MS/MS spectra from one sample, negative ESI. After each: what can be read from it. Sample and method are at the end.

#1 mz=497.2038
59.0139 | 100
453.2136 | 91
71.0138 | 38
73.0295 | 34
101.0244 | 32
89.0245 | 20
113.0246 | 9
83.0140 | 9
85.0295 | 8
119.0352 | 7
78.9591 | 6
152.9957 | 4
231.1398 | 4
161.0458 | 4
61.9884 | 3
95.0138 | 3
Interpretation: C24H33O11-; most likely C24H34O11 as [M-H]-. No structure assigned. Likely class: Prenol lipids. CE 27.5.
Peaks:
453.2136 C23H33O9- loss of CO2
119.0352 C4H7O4-
113.0246 C5H5O3-
101.0244 C4H5O3-
89.0245 C3H5O3-
85.0295 C4H5O2-
83.0140 C4H3O2-
73.0295 C3H5O2-
71.0138 C3H3O2-
59.0139 C2H3O2-

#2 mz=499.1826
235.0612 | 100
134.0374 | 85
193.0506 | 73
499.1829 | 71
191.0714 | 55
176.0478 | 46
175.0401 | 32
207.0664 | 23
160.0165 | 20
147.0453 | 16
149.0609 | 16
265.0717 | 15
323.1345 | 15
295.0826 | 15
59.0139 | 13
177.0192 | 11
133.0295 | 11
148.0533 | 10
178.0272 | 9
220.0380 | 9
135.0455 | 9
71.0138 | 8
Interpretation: C23H31O12-; most likely C23H32O12 as [M-H]-. No structure assigned. CE 27.5.
Peaks:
499.1829 precursor
323.1345 C13H23O9-
295.0826 C14H15O7-
265.0717 C13H13O6-
235.0612 C12H11O5-
207.0664 C11H11O4-
193.0506 C10H9O4-
191.0714 C11H11O3-
177.0192 C9H5O4-
176.0478 C10H8O3-•
175.0401 C10H7O3-
149.0609 C9H9O2-
148.0533 C9H8O2-•
147.0453 C9H7O2-
135.0455 C8H7O2-
134.0374 C8H6O2-•
133.0295 C8H5O2-
71.0138 C3H3O2-
59.0139 C2H3O2-

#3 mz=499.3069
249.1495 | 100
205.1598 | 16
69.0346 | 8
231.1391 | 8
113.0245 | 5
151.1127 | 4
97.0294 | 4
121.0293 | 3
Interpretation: Ion formula probably C30H43O6-. CE 27.5.
Peaks:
249.1495 C15H21O3-
231.1391 C15H19O2-
205.1598 C14H21O-
113.0245 C5H5O3-
69.0346 C4H5O-

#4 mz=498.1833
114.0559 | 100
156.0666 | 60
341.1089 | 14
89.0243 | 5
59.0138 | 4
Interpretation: Ion formula probably C19H32NO14-. CE 27.5.
Peaks:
341.1089 C12H21O11-
156.0666 C7H10NO3-
114.0559 C5H8NO2-
89.0243 C3H5O3-
59.0138 C2H3O2-

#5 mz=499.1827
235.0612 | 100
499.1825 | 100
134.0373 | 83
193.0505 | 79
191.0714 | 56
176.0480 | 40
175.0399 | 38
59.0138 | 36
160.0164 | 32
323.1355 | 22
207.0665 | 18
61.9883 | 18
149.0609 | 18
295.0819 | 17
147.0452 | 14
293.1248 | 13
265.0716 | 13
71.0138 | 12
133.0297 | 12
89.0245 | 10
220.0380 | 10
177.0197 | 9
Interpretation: Ion formula C23H31O12-; adduct and structure open. CE 27.5.
Peaks:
499.1825 precursor
295.0819 C14H15O7-
265.0716 C13H13O6-
235.0612 C12H11O5-
207.0665 C11H11O4-
193.0505 C10H9O4-
191.0714 C11H11O3-
177.0197 C9H5O4-
176.0480 C10H8O3-•
175.0399 C10H7O3-
149.0609 C9H9O2-
147.0452 C9H7O2-
134.0373 C8H6O2-•
133.0297 C8H5O2-
89.0245 C3H5O3-
71.0138 C3H3O2-
59.0138 C2H3O2-

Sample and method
Study organism: Zea mays
Mass spectrometer: Q Exactive
Dataset: Reference metabolome of Zea mays, several tissues, redundant spectra removed
